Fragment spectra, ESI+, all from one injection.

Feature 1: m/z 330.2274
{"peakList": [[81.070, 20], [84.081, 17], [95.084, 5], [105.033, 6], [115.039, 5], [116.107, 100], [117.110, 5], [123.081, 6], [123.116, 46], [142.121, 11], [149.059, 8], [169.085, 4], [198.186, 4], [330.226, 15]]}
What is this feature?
Likely formula C17H31NO5 ([M+H]+, ion C17H32NO5+). Class: Fatty Acyls. RT 2.6 min.
Chance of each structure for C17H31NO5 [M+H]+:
COCCN1C(C)(C)CC(OC(=O)CCCC(=O)O)CC1(C)C (in silico) 0.09
COCCN1C(C)(C)CC(OC(=O)CCC(=O)OC)CC1(C)C (in silico) 0.06
not listed 0.85
Assigned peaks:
330.226 = precursor
149.059 = C9H9O2+ (C8H23NO3 lost)
123.116 = C9H15+
116.107 = C6H14NO+
115.039 = C5H7O3+
105.033 = C7H5O+
95.084 = C7H11+
84.081 = C5H10N+
81.070 = C6H9+

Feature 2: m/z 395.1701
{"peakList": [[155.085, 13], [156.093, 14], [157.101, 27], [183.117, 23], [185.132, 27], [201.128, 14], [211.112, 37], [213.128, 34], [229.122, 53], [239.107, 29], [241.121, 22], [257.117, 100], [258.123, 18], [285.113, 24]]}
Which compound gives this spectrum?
Likely formula C20H26O8 ([M+H]+, ion C20H27O8+). Class: Prenol lipids. RT 3.5 min.
Chance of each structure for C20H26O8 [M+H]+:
C=C1CC2OC(=O)C(C)C2C(CC(=O)O)(C(=O)OC)C1CCC(C)=CC(=O)O 0.12
pseudolaric acid B3, COC(=O)C1=CCC23CCC(C(C)(CCC(=O)O)OC2=O)C3(OC(C)=O)CC1 0.11
not listed 0.77
Assigned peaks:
285.113 = C17H17O4+ (C3H10O4 lost)
257.117 = C16H17O3+ (C4H10O5 lost)
241.121 = C16H17O2+ (C4H10O6 lost)
229.122 = C15H17O2+ (C5H10O6 lost)
213.128 = C15H17O+ (C5H10O7 lost)
211.112 = C15H15O+ (C5H12O7 lost)
201.128 = C14H17O+ (C6H10O7 lost)
185.132 = C14H17+
183.117 = C14H15+
157.101 = C12H13+
156.093 = C12H12+•
155.085 = C12H11+

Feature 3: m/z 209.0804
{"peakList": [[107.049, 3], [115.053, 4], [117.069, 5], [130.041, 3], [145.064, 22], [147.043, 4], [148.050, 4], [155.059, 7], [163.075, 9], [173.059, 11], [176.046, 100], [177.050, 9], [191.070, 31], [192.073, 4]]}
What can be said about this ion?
Likely formula C11H12O4 ([M+H]+, ion C11H13O4+). RT 2.8 min.
Assigned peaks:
191.070 = C11H11O3+ (H2O lost)
176.046 = C10H8O3+•
173.059 = C11H9O2+ (2 H2O lost)
163.075 = C10H11O2+ (CH2O2 lost)
147.043 = C9H7O2+ (C2H6O2 lost)
145.064 = C10H9O+ (CH2O2 + H2O lost)
117.069 = C9H9+ (C2H4O4 lost)
115.053 = C9H7+ (C2H6O4 lost)

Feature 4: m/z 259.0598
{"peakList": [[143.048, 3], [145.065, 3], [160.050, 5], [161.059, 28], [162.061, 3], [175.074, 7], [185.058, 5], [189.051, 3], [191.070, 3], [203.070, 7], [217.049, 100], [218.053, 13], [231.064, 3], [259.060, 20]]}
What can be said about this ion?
Likely formula C14H10O5 ([M+H]+, ion C14H11O5+). RT 3.4 min.
Chance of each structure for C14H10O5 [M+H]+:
8,10-dihydroxy-5-methylbenzo[h]chromene-2,4-dione, Cc1cc2cc(O)cc(O)c2c2c1C(=O)CC(=O)O2 0.30
not listed 0.70
Assigned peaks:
259.060 = precursor
217.049 = C12H9O4+ (C2H2O lost)
203.070 = C12H11O3+ (C2O2 lost)
161.059 = C10H9O2+ (C4H2O3 lost)

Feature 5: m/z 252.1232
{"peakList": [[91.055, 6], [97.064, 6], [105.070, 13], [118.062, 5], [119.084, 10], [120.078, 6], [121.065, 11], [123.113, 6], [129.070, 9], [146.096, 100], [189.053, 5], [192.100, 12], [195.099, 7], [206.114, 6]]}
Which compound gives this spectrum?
Likely formula C13H17NO4 ([M+H]+, ion C13H18NO4+). Class: Carboxylic acids and derivatives. RT 2.5 min.
Chance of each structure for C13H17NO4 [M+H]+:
1-methyl hydrogen 3-phenyl-2(s),2'(s)-iminodipropionate, COC(=O)C(Cc1ccccc1)NC(C)C(=O)O 0.24
not listed 0.76
Assigned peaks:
189.053 = C11H9O3+ (C2H9NO lost)
146.096 = C10H12N+ (C3H6O4 lost)
129.070 = C10H9+ (C3H9NO4 lost)
121.065 = C8H9O+ (C5H9NO3 lost)
119.084 = C9H11+ (C4H7NO4 lost)
105.070 = C8H9+ (C5H9NO4 lost)
97.064 = C6H9O+ (C7H9NO3 lost)

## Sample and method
Acquired on: impact HD
Preparation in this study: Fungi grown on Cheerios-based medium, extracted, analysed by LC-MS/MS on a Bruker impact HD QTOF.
Study design: Fungal isolates from a culture collection were grown on a Cheerios-based medium and profiled by LC-MS/MS for molecular networking. The runs include many fungal isolates, medium-only Cheerios controls, blanks and pooled QC.
Run type: medium control
Medium: Cheerios-based medium
Method: LC-MS/MS, Bruker impact HD
Title: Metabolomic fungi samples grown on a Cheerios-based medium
